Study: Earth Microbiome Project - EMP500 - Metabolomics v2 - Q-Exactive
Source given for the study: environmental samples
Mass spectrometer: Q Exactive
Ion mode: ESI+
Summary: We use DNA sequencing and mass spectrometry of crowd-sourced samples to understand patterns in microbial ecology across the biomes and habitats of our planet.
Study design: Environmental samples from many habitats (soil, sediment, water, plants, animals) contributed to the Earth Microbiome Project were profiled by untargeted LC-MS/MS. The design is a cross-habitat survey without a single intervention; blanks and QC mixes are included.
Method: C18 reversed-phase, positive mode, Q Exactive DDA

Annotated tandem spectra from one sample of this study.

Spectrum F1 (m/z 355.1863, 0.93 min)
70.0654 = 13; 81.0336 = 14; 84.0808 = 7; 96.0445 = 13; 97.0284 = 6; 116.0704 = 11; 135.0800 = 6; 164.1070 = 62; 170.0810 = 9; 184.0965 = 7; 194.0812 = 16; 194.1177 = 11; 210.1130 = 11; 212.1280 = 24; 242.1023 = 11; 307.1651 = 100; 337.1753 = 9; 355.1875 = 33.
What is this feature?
The ion is C17H27N2O6+. (p = 0.91).
Peak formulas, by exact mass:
m/z 70.0654 C4H8N+
m/z 81.0336 C5H5O+
m/z 84.0808 C5H10N+
m/z 96.0445 C5H6NO+
m/z 97.0284 C5H5O2+
m/z 116.0704 C5H10NO2+
m/z 135.0800 C9H11O+
m/z 164.1070 C10H14NO+
m/z 170.0810 C8H12NO3+
m/z 184.0965 C9H14NO3+
m/z 194.0812 C10H12NO3+
m/z 194.1177 C11H16NO2+
m/z 210.1130 C11H16NO3+
m/z 212.1280 C11H18NO3+
m/z 242.1023 C11H16NO5+
m/z 307.1651 C16H23N2O4+ (loss of CH4O2)
m/z 337.1753 C17H25N2O5+ (loss of H2O)
m/z 355.1875 C17H27N2O6+ (precursor)

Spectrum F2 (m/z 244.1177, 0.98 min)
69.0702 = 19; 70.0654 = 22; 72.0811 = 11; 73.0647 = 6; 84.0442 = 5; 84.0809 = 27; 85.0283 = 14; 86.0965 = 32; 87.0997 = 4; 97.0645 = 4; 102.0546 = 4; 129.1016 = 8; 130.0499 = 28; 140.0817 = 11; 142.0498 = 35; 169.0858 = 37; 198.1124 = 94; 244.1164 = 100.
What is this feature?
Ion C11H18NO5+, likely [M+H]+ of C11H17NO5; structure open. Likely class: Carboxylic acids and derivatives. (p = 0.81).
Possible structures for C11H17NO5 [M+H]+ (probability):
CC(C)CC(C(=O)O)N1CC(C(=O)O)CC1=O (37%)
CCC(C)C(C(=O)O)N1CC(C(=O)O)CC1=O (5%)
not listed (58%)
Peak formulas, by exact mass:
m/z 69.0702 C5H9+
m/z 70.0654 C4H8N+
m/z 72.0811 C4H10N+
m/z 73.0647 C4H9O+
m/z 84.0442 C4H6NO+
m/z 84.0809 C5H10N+
m/z 85.0283 C4H5O2+
m/z 86.0965 C5H12N+
m/z 97.0645 C6H9O+
m/z 130.0499 C5H8NO3+
m/z 142.0498 C6H8NO3+
m/z 169.0858 C9H13O3+ (loss of C2H5NO2)
m/z 198.1124 C10H16NO3+ (loss of CH2O2)
m/z 244.1164 C11H18NO5+ (precursor)

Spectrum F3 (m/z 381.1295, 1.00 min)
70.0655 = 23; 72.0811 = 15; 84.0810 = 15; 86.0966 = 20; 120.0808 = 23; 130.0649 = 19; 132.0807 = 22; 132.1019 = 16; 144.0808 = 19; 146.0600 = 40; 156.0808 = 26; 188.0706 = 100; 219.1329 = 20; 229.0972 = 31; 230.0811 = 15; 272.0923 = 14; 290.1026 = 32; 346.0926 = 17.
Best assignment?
Ion C17H21N2O8+, likely [M+H]+ of C17H20N2O8; structure open. (p = 0.97).
Possible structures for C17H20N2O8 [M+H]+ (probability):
NC(Cc1cn(C2OC(C(=O)O)C(O)C(O)C2O)c2ccccc12)C(=O)O (in silico) (10%)
O=C(O)C(Cc1c[nH]c2ccccc12)NC(=O)C1OC(O)C(O)C(O)C1O (in silico) (3%)
not listed (87%)
Peak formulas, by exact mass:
m/z 70.0655 C4H8N+
m/z 72.0811 C4H10N+
m/z 84.0810 C5H10N+
m/z 86.0966 C5H12N+
m/z 120.0808 C8H10N+
m/z 130.0649 C9H8N+
m/z 132.0807 C9H10N+
m/z 132.1019 C6H14NO2+
m/z 144.0808 C10H10N+
m/z 146.0600 C9H8NO+
m/z 156.0808 C11H10N+
m/z 188.0706 C11H10NO2+
m/z 229.0972 C13H13N2O2+
m/z 230.0811 C13H12NO3+
m/z 272.0923 C15H14NO4+
m/z 290.1026 C15H16NO5+ (loss of C2H5NO3)
m/z 346.0926 C17H16NO7+ (loss of H2O + NH3)

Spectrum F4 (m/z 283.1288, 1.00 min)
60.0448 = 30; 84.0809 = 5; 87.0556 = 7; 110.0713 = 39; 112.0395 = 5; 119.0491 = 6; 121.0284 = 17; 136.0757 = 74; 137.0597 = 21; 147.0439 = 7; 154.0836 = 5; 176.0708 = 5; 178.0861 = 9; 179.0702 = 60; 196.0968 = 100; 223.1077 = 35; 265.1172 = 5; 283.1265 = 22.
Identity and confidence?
Level 3: related to the [M+H]+ ion of Ser-Tyr, NC(CO)C(=O)NC(Cc1ccc(O)cc1)C(=O)O, with +CH2 (+14.0157 Da). Likely C13H18N2O5, observed as [M+H]+. Likely change: one more CH2 (methylated form or homolog). The link is tentative.
Peak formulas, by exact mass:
m/z 60.0448 C2H6NO+
m/z 87.0556 C3H7N2O+
m/z 119.0491 C8H7O+
m/z 136.0757 C8H10NO+
m/z 137.0597 C8H9O2+
m/z 147.0439 C9H7O2+
m/z 178.0861 C10H12NO2+
m/z 179.0702 C10H11O3+
m/z 196.0968 C10H14NO3+ (loss of C3H5NO2)
m/z 223.1077 C11H15N2O3+ (loss of C2H4O2)
m/z 283.1265 C13H19N2O5+ (precursor)

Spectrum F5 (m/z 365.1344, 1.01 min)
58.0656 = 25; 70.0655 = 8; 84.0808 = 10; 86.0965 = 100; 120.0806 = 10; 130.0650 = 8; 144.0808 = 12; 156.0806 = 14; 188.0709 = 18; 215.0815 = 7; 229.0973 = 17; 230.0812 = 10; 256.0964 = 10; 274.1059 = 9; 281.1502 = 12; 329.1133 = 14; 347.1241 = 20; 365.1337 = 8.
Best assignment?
Tentative composition C17H21N2O7+. (p = 0.80).
Peak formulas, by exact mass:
m/z 58.0656 C3H8N+
m/z 70.0655 C4H8N+
m/z 84.0808 C5H10N+
m/z 86.0965 C5H12N+
m/z 120.0806 C8H10N+
m/z 130.0650 C9H8N+
m/z 144.0808 C10H10N+
m/z 156.0806 C11H10N+
m/z 188.0709 C11H10NO2+
m/z 215.0815 C12H11N2O2+
m/z 229.0973 C13H13N2O2+
m/z 230.0812 C13H12NO3+
m/z 256.0964 C15H14NO3+
m/z 281.1502 C14H21N2O4+ (loss of C3O3)
m/z 329.1133 C17H17N2O5+ (loss of 2 H2O)
m/z 347.1241 C17H19N2O6+ (loss of H2O)
m/z 365.1337 C17H21N2O7+ (precursor)

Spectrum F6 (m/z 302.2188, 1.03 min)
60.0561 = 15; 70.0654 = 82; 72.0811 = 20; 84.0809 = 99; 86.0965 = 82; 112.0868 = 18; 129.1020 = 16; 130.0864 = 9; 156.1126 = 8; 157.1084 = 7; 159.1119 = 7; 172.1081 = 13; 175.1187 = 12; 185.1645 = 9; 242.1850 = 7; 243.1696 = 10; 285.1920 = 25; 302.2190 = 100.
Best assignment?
Ion C13H28N5O3+, likely [M+H]+ of C13H27N5O3; structure open. Likely class: Carboxylic acids and derivatives. (p = 0.95).
Peak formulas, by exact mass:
m/z 70.0654 C4H8N+
m/z 72.0811 C4H10N+
m/z 84.0809 C5H10N+
m/z 86.0965 C5H12N+
m/z 112.0868 C5H10N3+
m/z 129.1020 C6H13N2O+
m/z 130.0864 C6H12NO2+
m/z 156.1126 C7H14N3O+
m/z 157.1084 C6H13N4O+
m/z 159.1119 C7H15N2O2+
m/z 172.1081 C7H14N3O2+
m/z 175.1187 C6H15N4O2+
m/z 185.1645 C10H21N2O+
m/z 243.1696 C12H23N2O3+ (loss of CH5N3)
m/z 285.1920 C13H25N4O3+ (loss of NH3)
m/z 302.2190 C13H28N5O3+ (precursor)

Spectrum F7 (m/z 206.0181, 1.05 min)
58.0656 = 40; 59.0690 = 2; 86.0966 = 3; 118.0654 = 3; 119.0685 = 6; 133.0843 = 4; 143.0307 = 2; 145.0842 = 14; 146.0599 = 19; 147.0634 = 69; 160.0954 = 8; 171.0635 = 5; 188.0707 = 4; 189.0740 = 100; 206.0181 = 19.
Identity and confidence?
Unassigned.

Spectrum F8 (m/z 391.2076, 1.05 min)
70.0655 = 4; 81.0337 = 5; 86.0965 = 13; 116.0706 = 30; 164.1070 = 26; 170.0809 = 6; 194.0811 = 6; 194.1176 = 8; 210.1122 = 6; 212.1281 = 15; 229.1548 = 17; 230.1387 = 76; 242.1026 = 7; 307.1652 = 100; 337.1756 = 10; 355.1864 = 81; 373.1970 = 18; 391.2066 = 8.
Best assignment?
Ion C17H31N2O8+, likely [M+H]+ of C17H30N2O8; structure open. Likely class: Carboxylic acids and derivatives. (p = 0.99).
Possible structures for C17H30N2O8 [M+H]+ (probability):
CC(C)CC(NCC(=O)C(O)C(O)C(O)CO)C(=O)N1CCCC1C(=O)O (in silico) (15%)
not listed (85%)
Peak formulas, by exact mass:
m/z 70.0655 C4H8N+
m/z 81.0337 C5H5O+
m/z 86.0965 C5H12N+
m/z 116.0706 C5H10NO2+
m/z 164.1070 C10H14NO+
m/z 170.0809 C8H12NO3+
m/z 194.0811 C10H12NO3+
m/z 194.1176 C11H16NO2+
m/z 210.1122 C11H16NO3+
m/z 212.1281 C11H18NO3+
m/z 229.1548 C11H21N2O3+
m/z 230.1387 C11H20NO4+
m/z 242.1026 C11H16NO5+
m/z 307.1652 C16H23N2O4+ (loss of CH8O4)
m/z 337.1756 C17H25N2O5+ (loss of 3 H2O)
m/z 355.1864 C17H27N2O6+ (loss of 2 H2O)
m/z 373.1970 C17H29N2O7+ (loss of H2O)
m/z 391.2066 C17H31N2O8+ (precursor)

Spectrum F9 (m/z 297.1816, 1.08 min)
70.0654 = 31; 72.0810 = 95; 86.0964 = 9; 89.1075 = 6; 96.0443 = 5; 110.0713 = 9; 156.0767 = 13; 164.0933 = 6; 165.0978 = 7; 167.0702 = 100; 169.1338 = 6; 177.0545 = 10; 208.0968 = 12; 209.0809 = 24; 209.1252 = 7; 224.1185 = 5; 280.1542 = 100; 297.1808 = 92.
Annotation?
Ion C15H25N2O4+, likely [M+H]+ of C15H24N2O4; structure open. (p = 0.97).
Possible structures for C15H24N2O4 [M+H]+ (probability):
COc1cc(CCC(=O)NCCCCN)cc(OC)c1O (in silico) (16%)
not listed (84%)
Peak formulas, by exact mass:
m/z 70.0654 C4H8N+
m/z 72.0810 C4H10N+
m/z 86.0964 C5H12N+
m/z 89.1075 C4H13N2+
m/z 96.0443 C5H6NO+
m/z 167.0702 C9H11O3+
m/z 169.1338 C9H17N2O+
m/z 208.0968 C11H14NO3+ (loss of C4H11NO)
m/z 209.0809 C11H13O4+ (loss of C4H12N2)
m/z 280.1542 C15H22NO4+ (loss of NH3)
m/z 297.1808 C15H25N2O4+ (precursor)

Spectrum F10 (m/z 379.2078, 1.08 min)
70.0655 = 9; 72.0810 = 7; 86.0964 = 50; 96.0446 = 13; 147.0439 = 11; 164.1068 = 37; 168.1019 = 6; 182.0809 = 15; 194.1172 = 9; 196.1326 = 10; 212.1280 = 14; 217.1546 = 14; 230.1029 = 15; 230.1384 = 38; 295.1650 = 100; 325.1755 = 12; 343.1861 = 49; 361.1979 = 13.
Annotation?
Tentative composition C16H31N2O8+. (p = 0.70).
Peak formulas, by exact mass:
m/z 70.0655 C4H8N+
m/z 72.0810 C4H10N+
m/z 86.0964 C5H12N+
m/z 96.0446 C5H6NO+
m/z 147.0439 C9H7O2+
m/z 164.1068 C10H14NO+
m/z 168.1019 C9H14NO2+
m/z 182.0809 C9H12NO3+
m/z 194.1172 C11H16NO2+
m/z 196.1326 C11H18NO2+
m/z 212.1280 C11H18NO3+
m/z 217.1546 C10H21N2O3+
m/z 230.1029 C10H16NO5+
m/z 230.1384 C11H20NO4+
m/z 295.1650 C15H23N2O4+ (loss of CH8O4)
m/z 325.1755 C16H25N2O5+ (loss of 3 H2O)
m/z 343.1861 C16H27N2O6+ (loss of 2 H2O)
m/z 361.1979 C16H29N2O7+ (loss of H2O)

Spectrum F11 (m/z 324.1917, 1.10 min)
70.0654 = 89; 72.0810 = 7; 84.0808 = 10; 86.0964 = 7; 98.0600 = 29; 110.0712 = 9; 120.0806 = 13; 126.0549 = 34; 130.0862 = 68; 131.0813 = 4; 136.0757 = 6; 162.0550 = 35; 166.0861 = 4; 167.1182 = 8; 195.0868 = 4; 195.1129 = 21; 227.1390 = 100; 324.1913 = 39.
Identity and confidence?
Level 3: related to the [M+H]+ ion of prolylprolyllysine, NCCCCC(NC(=O)C1CCCN1C(=O)C1CCCN1)C(=O)O, with -H3N (-17.0265 Da). That gives C16H26N3O4+. Treat the relationship as a lead only.
Peak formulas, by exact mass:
m/z 70.0654 C4H8N+
m/z 72.0810 C4H10N+
m/z 84.0808 C5H10N+
m/z 86.0964 C5H12N+
m/z 98.0600 C5H8NO+
m/z 110.0712 C5H8N3+
m/z 120.0806 C8H10N+
m/z 126.0549 C6H8NO2+
m/z 130.0862 C6H12NO2+
m/z 136.0757 C8H10NO+
m/z 167.1182 C9H15N2O+
m/z 195.1129 C10H15N2O2+
m/z 227.1390 C11H19N2O3+ (loss of C5H7NO)
m/z 324.1913 C16H26N3O4+ (precursor)

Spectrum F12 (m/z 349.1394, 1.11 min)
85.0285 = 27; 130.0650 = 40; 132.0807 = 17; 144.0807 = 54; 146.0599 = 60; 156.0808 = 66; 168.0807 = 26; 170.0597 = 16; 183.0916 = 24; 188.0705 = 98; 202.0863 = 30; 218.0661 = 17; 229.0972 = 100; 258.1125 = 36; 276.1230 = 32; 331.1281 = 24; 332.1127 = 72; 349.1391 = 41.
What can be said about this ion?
The ion is C17H21N2O6+. (p = 1.00).
Peak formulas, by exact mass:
m/z 85.0285 C4H5O2+
m/z 130.0650 C9H8N+
m/z 132.0807 C9H10N+
m/z 144.0807 C10H10N+
m/z 146.0599 C9H8NO+
m/z 156.0808 C11H10N+
m/z 168.0807 C12H10N+
m/z 170.0597 C11H8NO+
m/z 183.0916 C12H11N2+
m/z 188.0705 C11H10NO2+
m/z 202.0863 C12H12NO2+
m/z 218.0661 C8H12NO6+
m/z 229.0972 C13H13N2O2+
m/z 258.1125 C15H16NO3+ (loss of C2H5NO3)
m/z 276.1230 C15H18NO4+ (loss of C2H3NO2)
m/z 331.1281 C17H19N2O5+ (loss of H2O)
m/z 332.1127 C17H18NO6+ (loss of NH3)
m/z 349.1391 C17H21N2O6+ (precursor)

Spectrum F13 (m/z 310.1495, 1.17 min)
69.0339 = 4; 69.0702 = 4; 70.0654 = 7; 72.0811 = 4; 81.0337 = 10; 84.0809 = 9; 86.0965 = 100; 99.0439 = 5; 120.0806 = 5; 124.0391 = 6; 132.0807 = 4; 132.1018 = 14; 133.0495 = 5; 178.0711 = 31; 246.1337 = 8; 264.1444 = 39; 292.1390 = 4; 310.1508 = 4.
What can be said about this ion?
Ion C12H24NO8+, likely [M+H]+ of C12H23NO8; structure open. Likely class: Carboxylic acids and derivatives. (p = 0.97).
Possible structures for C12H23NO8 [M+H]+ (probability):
CCC(C)C(NC(=O)C(O)C(O)C(O)C(O)CO)C(=O)O (in silico) (16%)
CC(C)CC(NC(=O)C(O)C(O)C(O)C(O)CO)C(=O)O (12%)
not listed (72%)
Peak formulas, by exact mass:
m/z 69.0702 C5H9+
m/z 70.0654 C4H8N+
m/z 81.0337 C5H5O+
m/z 84.0809 C5H10N+
m/z 86.0965 C5H12N+
m/z 99.0439 C5H7O2+
m/z 120.0806 C8H10N+
m/z 124.0391 C6H6NO2+
m/z 132.1018 C6H14NO2+
m/z 133.0495 C5H9O4+
m/z 178.0711 C6H12NO5+
m/z 246.1337 C11H20NO5+ (loss of CH2O2 + H2O)
m/z 264.1444 C11H22NO6+ (loss of CH2O2)
m/z 292.1390 C12H22NO7+ (loss of H2O)
m/z 310.1508 C12H24NO8+ (precursor)

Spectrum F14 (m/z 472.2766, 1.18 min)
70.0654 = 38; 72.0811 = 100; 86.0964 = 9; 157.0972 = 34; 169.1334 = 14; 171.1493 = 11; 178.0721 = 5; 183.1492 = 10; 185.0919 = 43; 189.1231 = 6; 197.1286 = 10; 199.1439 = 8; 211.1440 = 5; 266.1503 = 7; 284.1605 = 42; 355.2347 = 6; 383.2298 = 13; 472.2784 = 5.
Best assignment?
Ion C21H38N5O7+, likely [M+H]+ of C21H37N5O7; structure open. Likely class: Polypeptides. (p = 0.96).
Possible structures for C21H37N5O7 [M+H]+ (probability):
CC(NC(=O)C(NC(=O)C(NC(=O)C1CCCN1C(=O)C(N)CO)C(C)C)C(C)C)C(=O)O (in silico) (17%)
not listed (83%)
Peak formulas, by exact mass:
m/z 70.0654 C4H8N+
m/z 72.0811 C4H10N+
m/z 86.0964 C5H12N+
m/z 157.0972 C7H13N2O2+
m/z 169.1334 C9H17N2O+
m/z 171.1493 C9H19N2O+
m/z 178.0721 C7H8N5O+
m/z 183.1492 C10H19N2O+
m/z 185.0919 C8H13N2O3+
m/z 189.1231 C8H17N2O3+
m/z 197.1286 C10H17N2O2+
m/z 199.1439 C10H19N2O2+
m/z 211.1440 C11H19N2O2+
m/z 266.1503 C13H20N3O3+
m/z 284.1605 C13H22N3O4+
m/z 355.2347 C17H31N4O4+
m/z 383.2298 C18H31N4O5+ (loss of C3H7NO2)
m/z 472.2784 C21H38N5O7+ (precursor)

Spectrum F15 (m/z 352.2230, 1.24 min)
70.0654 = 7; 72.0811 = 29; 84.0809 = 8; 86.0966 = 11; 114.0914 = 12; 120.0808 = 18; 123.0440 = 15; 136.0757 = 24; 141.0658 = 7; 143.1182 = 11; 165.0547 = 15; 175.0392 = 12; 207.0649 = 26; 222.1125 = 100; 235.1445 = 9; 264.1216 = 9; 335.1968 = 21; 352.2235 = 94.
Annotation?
Ion C18H30N3O4+, likely [M+H]+ of C18H29N3O4; structure open. (p = 0.94).
Possible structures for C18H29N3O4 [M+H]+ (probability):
COc1cc(C=CC(=O)NCCCCNCCCN)cc(OC)c1O (8%)
COc1cc(C=CC(=O)NCCCNCCCCN)cc(OC)c1O (in silico) (5%)
CC(=O)NCCCCNCCCNC(=O)CCc1ccc(O)c(O)c1 (in silico) (4%)
not listed (83%)
Peak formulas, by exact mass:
m/z 70.0654 C4H8N+
m/z 72.0811 C4H10N+
m/z 84.0809 C5H10N+
m/z 86.0966 C5H12N+
m/z 114.0914 C6H12NO+
m/z 120.0808 C8H10N+
m/z 123.0440 C7H7O2+
m/z 136.0757 C8H10NO+
m/z 141.0658 C6H9N2O2+
m/z 143.1182 C7H15N2O+
m/z 165.0547 C9H9O3+
m/z 175.0392 C10H7O3+
m/z 207.0649 C11H11O4+
m/z 222.1125 C12H16NO3+
m/z 235.1445 C13H19N2O2+
m/z 335.1968 C18H27N2O4+ (loss of NH3)
m/z 352.2235 C18H30N3O4+ (precursor)

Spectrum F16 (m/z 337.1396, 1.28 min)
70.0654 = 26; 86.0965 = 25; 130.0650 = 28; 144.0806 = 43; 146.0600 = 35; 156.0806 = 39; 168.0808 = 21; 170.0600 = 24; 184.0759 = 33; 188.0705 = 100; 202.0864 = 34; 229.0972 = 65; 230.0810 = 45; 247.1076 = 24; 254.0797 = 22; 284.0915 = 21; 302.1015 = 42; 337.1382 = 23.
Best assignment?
Level 4: C16H20N2O6 | [M+H]+.
Peak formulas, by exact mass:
m/z 70.0654 C4H8N+
m/z 86.0965 C5H12N+
m/z 130.0650 C9H8N+
m/z 144.0806 C10H10N+
m/z 146.0600 C9H8NO+
m/z 156.0806 C11H10N+
m/z 168.0808 C12H10N+
m/z 170.0600 C11H8NO+
m/z 184.0759 C12H10NO+
m/z 188.0705 C11H10NO2+
m/z 202.0864 C12H12NO2+
m/z 229.0972 C13H13N2O2+
m/z 230.0810 C13H12NO3+
m/z 247.1076 C13H15N2O3+ (loss of C3H6O3)
m/z 284.0915 C16H14NO4+ (loss of 2 H2O + NH3)
m/z 302.1015 C16H16NO5+ (loss of H2O + NH3)
m/z 337.1382 C16H21N2O6+ (precursor)

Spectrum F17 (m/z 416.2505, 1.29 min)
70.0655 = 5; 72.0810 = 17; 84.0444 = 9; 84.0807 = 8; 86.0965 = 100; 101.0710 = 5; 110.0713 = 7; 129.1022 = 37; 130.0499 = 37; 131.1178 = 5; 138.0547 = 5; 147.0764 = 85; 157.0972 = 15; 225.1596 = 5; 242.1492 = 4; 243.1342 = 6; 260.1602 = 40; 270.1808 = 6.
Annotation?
Ion C18H34N5O6+, likely [M+H]+ of C18H33N5O6; structure open. Likely class: Polypeptides. (p = 0.98).
Peak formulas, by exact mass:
m/z 70.0655 C4H8N+
m/z 72.0810 C4H10N+
m/z 84.0444 C4H6NO+
m/z 84.0807 C5H10N+
m/z 86.0965 C5H12N+
m/z 101.0710 C4H9N2O+
m/z 110.0713 C5H8N3+
m/z 129.1022 C6H13N2O+
m/z 130.0499 C5H8NO3+
m/z 131.1178 C6H15N2O+
m/z 138.0547 C7H8NO2+
m/z 147.0764 C5H11N2O3+
m/z 157.0972 C7H13N2O2+
m/z 225.1596 C12H21N2O2+
m/z 242.1492 C11H20N3O3+
m/z 243.1342 C11H19N2O4+
m/z 260.1602 C11H22N3O4+
m/z 270.1808 C13H24N3O3+

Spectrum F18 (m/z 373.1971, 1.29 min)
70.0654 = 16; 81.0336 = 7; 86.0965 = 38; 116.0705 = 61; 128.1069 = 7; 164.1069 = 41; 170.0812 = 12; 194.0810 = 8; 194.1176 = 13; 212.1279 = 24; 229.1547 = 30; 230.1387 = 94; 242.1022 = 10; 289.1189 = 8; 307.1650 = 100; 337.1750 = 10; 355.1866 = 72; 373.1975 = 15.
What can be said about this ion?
The ion is C17H29N2O7+. Likely class: Carboxylic acids and derivatives. (p = 0.99).
Peak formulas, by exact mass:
m/z 70.0654 C4H8N+
m/z 81.0336 C5H5O+
m/z 86.0965 C5H12N+
m/z 116.0705 C5H10NO2+
m/z 128.1069 C7H14NO+
m/z 164.1069 C10H14NO+
m/z 170.0812 C8H12NO3+
m/z 194.0810 C10H12NO3+
m/z 194.1176 C11H16NO2+
m/z 212.1279 C11H18NO3+
m/z 229.1547 C11H21N2O3+
m/z 230.1387 C11H20NO4+
m/z 242.1022 C11H16NO5+
m/z 289.1189 C15H17N2O4+ (loss of C2H12O3)
m/z 307.1650 C16H23N2O4+ (loss of CH6O3)
m/z 337.1750 C17H25N2O5+ (loss of 2 H2O)
m/z 355.1866 C17H27N2O6+ (loss of H2O)
m/z 373.1975 C17H29N2O7+ (precursor)

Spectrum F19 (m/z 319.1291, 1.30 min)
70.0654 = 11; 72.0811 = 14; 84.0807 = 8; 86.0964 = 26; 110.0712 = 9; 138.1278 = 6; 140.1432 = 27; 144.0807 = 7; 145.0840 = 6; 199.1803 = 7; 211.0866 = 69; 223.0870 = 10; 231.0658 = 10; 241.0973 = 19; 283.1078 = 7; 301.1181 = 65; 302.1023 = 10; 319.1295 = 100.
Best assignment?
Tentative composition C16H19N2O5+. (p = 0.80).
Peak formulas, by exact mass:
m/z 70.0654 C4H8N+
m/z 72.0811 C4H10N+
m/z 84.0807 C5H10N+
m/z 86.0964 C5H12N+
m/z 144.0807 C10H10N+
m/z 211.0866 C13H11N2O+
m/z 223.0870 C14H11N2O+ (loss of C2H8O4)
m/z 231.0658 C13H11O4+ (loss of C3H8N2O)
m/z 241.0973 C14H13N2O2+ (loss of C2H6O3)
m/z 283.1078 C16H15N2O3+ (loss of 2 H2O)
m/z 301.1181 C16H17N2O4+ (loss of H2O)
m/z 302.1023 C16H16NO5+ (loss of NH3)
m/z 319.1295 C16H19N2O5+ (precursor)

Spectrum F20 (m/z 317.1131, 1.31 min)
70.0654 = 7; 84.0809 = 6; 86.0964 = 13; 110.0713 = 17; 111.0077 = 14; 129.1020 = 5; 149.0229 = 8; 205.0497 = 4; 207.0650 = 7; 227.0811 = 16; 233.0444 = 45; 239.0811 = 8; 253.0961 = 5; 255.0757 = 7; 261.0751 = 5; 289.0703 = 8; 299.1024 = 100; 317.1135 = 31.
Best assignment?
Tentative composition C16H17N2O5+. (p = 0.58).
Peak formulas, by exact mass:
m/z 70.0654 C4H8N+
m/z 84.0809 C5H10N+
m/z 111.0077 C5H3O3+
m/z 149.0229 C8H5O3+
m/z 205.0497 C11H9O4+
m/z 207.0650 C11H11O4+
m/z 227.0811 C13H11N2O2+ (loss of C3H6O3)
m/z 233.0444 C12H9O5+ (loss of C4H8N2)
m/z 239.0811 C14H11N2O2+ (loss of C2H6O3)
m/z 255.0757 C14H11N2O3+ (loss of C2H6O2)
m/z 261.0751 C14H13O5+ (loss of C2H4N2)
m/z 299.1024 C16H15N2O4+ (loss of H2O)
m/z 317.1135 C16H17N2O5+ (precursor)

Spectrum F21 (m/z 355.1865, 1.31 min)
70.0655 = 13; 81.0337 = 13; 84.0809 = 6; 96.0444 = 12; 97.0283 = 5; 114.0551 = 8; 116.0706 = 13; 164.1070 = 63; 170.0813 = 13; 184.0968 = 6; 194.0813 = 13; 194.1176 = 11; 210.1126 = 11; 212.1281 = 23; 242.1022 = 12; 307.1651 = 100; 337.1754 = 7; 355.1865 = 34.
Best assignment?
The ion is C17H27N2O6+. (p = 0.91).
Peak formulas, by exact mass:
m/z 70.0655 C4H8N+
m/z 81.0337 C5H5O+
m/z 84.0809 C5H10N+
m/z 96.0444 C5H6NO+
m/z 97.0283 C5H5O2+
m/z 114.0551 C5H8NO2+
m/z 116.0706 C5H10NO2+
m/z 164.1070 C10H14NO+
m/z 170.0813 C8H12NO3+
m/z 184.0968 C9H14NO3+
m/z 194.0813 C10H12NO3+
m/z 194.1176 C11H16NO2+
m/z 210.1126 C11H16NO3+
m/z 212.1281 C11H18NO3+
m/z 242.1022 C11H16NO5+
m/z 307.1651 C16H23N2O4+ (loss of CH4O2)
m/z 337.1754 C17H25N2O5+ (loss of H2O)
m/z 355.1865 C17H27N2O6+ (precursor)

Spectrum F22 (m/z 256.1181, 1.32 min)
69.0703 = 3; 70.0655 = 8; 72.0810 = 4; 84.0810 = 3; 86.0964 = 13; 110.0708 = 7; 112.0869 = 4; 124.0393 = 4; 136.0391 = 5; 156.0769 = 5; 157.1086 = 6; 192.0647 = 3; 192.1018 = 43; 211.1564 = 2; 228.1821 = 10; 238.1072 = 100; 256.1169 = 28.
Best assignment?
Ion C12H18NO5+, likely [M+H]+ of C12H17NO5; structure open. Likely class: Carboxylic acids and derivatives. (p = 0.95).
Peak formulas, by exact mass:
m/z 70.0655 C4H8N+
m/z 72.0810 C4H10N+
m/z 86.0964 C5H12N+
m/z 124.0393 C6H6NO2+
m/z 136.0391 C7H6NO2+
m/z 192.1018 C11H14NO2+ (loss of CH2O2 + H2O)
m/z 238.1072 C12H16NO4+ (loss of H2O)
m/z 256.1169 C12H18NO5+ (precursor)

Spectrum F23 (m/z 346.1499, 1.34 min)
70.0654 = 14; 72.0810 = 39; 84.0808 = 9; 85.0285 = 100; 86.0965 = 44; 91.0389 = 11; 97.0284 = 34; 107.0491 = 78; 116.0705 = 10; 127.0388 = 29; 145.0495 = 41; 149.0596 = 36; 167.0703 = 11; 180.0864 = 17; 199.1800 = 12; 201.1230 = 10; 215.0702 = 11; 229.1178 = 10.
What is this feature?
The ion is C15H24NO8+. Likely class: Organooxygen compounds. (p = 1.00).
Peak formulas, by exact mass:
m/z 85.0285 C4H5O2+
m/z 91.0389 C3H7O3+
m/z 97.0284 C5H5O2+
m/z 107.0491 C7H7O+
m/z 127.0388 C6H7O3+
m/z 145.0495 C6H9O4+
m/z 149.0596 C9H9O2+
m/z 167.0703 C9H11O3+
m/z 180.0864 C6H14NO5+
m/z 215.0702 C13H11O3+

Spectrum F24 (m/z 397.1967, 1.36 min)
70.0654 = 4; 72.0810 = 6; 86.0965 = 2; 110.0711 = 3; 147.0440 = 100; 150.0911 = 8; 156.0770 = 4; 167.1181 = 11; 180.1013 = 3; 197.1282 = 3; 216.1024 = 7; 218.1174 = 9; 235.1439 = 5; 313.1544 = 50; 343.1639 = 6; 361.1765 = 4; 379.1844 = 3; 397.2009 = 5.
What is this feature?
Ion C19H29N2O7+, likely [M+H]+ of C19H28N2O7; structure open. Likely class: Cinnamic acids and derivatives. (p = 0.94).
Possible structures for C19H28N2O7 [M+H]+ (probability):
O=C(C=Cc1ccc(O)cc1)NCCCCNCC(=O)C(O)C(O)C(O)CO (in silico) (22%)
not listed (78%)
Peak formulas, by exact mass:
m/z 72.0810 C4H10N+
m/z 147.0440 C9H7O2+
m/z 150.0911 C9H12NO+
m/z 167.1181 C9H15N2O+
m/z 216.1024 C13H14NO2+
m/z 218.1174 C13H16NO2+
m/z 235.1439 C13H19N2O2+
m/z 313.1544 C18H21N2O3+ (loss of CH8O4)
m/z 397.2009 C19H29N2O7+ (precursor)

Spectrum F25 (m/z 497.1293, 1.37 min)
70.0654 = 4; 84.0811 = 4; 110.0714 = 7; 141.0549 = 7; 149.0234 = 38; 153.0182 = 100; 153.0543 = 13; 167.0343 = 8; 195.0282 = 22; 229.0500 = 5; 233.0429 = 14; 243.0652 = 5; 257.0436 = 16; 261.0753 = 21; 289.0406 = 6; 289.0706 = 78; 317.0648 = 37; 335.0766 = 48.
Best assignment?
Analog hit: Taxifolin 7-glucoside | O=C1c2c(O)cc(OC3OC(CO)C(O)C(O)C3O)cc2OC(c2ccc(O)c(O)c2)C1O | [M+H]+ | delta +30.0106 | +CH2O. So [M+H]+ of C22H24O13. The link is tentative.
Peak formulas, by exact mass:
m/z 141.0549 C7H9O3+
m/z 149.0234 C8H5O3+
m/z 153.0182 C7H5O4+
m/z 153.0543 C8H9O3+
m/z 167.0343 C8H7O4+
m/z 195.0282 C9H7O5+
m/z 243.0652 C14H11O4+
m/z 261.0753 C14H13O5+
m/z 289.0706 C15H13O6+
m/z 317.0648 C16H13O7+
m/z 335.0766 C16H15O8+

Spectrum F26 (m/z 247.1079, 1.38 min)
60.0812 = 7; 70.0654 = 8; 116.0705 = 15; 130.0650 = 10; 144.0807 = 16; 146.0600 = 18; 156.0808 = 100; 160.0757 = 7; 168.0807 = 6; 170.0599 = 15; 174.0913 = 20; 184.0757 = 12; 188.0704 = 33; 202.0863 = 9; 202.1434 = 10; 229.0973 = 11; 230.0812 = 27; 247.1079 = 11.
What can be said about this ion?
Ion C13H15N2O3+, likely [M+H]+ of C13H14N2O3; structure open. (p = 0.93).
Possible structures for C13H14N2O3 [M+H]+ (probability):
O=C(O)C1Cc2c([nH]c3ccccc23)C(CO)N1 (43%)
2-amino-5-(1H-indol-3-yl)-4-oxopentanoic acid, NC(CC(=O)Cc1c[nH]c2ccccc12)C(=O)O (4%)
not listed (53%)
Peak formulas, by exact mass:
m/z 60.0812 C3H10N+
m/z 70.0654 C4H8N+
m/z 116.0705 C5H10NO2+
m/z 130.0650 C9H8N+
m/z 144.0807 C10H10N+
m/z 146.0600 C9H8NO+
m/z 156.0808 C11H10N+ (loss of C2H5NO3)
m/z 160.0757 C10H10NO+ (loss of C3H5NO2)
m/z 168.0807 C12H10N+ (loss of CH5NO3)
m/z 170.0599 C11H8NO+ (loss of C2H7NO2)
m/z 174.0913 C11H12NO+ (loss of C2H3NO2)
m/z 184.0757 C12H10NO+ (loss of CH5NO2)
m/z 188.0704 C11H10NO2+ (loss of C2H5NO)
m/z 202.0863 C12H12NO2+ (loss of CH3NO)
m/z 229.0973 C13H13N2O2+ (loss of H2O)
m/z 230.0812 C13H12NO3+ (loss of NH3)
m/z 247.1079 C13H15N2O3+ (precursor)

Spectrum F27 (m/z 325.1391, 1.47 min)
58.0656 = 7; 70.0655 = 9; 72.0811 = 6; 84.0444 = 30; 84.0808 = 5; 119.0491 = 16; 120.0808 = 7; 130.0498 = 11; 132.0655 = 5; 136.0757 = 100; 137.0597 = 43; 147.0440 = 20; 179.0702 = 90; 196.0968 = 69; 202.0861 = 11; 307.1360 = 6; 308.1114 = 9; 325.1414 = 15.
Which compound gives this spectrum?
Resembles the [M+H]+ spectrum of Glutamyltyrosine (NC(CCC(=O)NC(Cc1ccc(O)cc1)C(=O)O)C(=O)O, m/z 311.1238); the precursor differs by +CH2. That gives C15H20N2O6 ([M+H]+). Suggests one more CH2 (methylated form or homolog). The formula is firmer than the structure.
Peak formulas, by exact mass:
m/z 84.0444 C4H6NO+
m/z 119.0491 C8H7O+
m/z 130.0498 C5H8NO3+
m/z 136.0757 C8H10NO+
m/z 137.0597 C8H9O2+
m/z 147.0440 C9H7O2+
m/z 179.0702 C10H11O3+
m/z 196.0968 C10H14NO3+
m/z 202.0861 C12H12NO2+
m/z 325.1414 C15H21N2O6+ (precursor)

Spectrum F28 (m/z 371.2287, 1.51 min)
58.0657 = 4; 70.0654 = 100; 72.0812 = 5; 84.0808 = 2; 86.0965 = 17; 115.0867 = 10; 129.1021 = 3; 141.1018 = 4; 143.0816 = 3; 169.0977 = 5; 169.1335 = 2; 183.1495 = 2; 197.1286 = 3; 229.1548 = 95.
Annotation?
Ion C17H31N4O5+, likely [M+H]+ of C17H30N4O5; structure open. Likely class: Polypeptides. (p = 0.99).
Possible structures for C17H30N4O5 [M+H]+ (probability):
CCC(C)C(NC(=O)C1CCCN1C(=O)C(C)NC(=O)C(C)N)C(=O)O (13%)
CC(C)CC(NC(=O)C1CCCN1C(=O)C(C)NC(=O)C(C)N)C(=O)O (4%)
not listed (83%)
Peak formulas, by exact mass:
m/z 58.0657 C3H8N+
m/z 70.0654 C4H8N+
m/z 72.0812 C4H10N+
m/z 86.0965 C5H12N+
m/z 115.0867 C5H11N2O+
m/z 141.1018 C7H13N2O+
m/z 169.0977 C8H13N2O2+
m/z 229.1548 C11H21N2O3+

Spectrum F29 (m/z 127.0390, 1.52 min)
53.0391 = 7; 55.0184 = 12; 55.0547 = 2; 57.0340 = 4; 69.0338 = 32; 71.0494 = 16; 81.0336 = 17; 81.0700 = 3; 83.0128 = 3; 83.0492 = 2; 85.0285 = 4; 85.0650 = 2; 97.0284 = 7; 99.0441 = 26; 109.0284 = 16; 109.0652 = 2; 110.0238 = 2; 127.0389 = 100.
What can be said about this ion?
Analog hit: Monomethyl glutaric acid | COC(=O)CCCC(=O)O | [M+H-H2O]+ | delta -2.0157 | -H2. Ion formula C6H7O3+. The formula is firmer than the structure.
Peak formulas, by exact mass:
m/z 53.0391 C4H5+ (loss of C2H2O3)
m/z 55.0184 C3H3O+ (loss of C3H4O2)
m/z 55.0547 C4H7+ (loss of C2O3)
m/z 57.0340 C3H5O+ (loss of C3H2O2)
m/z 69.0338 C4H5O+ (loss of C2H2O2)
m/z 71.0494 C4H7O+ (loss of C2O2)
m/z 81.0336 C5H5O+ (loss of CH2O2)
m/z 83.0128 C4H3O2+ (loss of C2H4O)
m/z 83.0492 C5H7O+ (loss of CO2)
m/z 85.0285 C4H5O2+ (loss of C2H2O)
m/z 97.0284 C5H5O2+ (loss of CH2O)
m/z 99.0441 C5H7O2+ (loss of CO)
m/z 109.0284 C6H5O2+ (loss of H2O)
m/z 127.0389 C6H7O3+ (precursor)
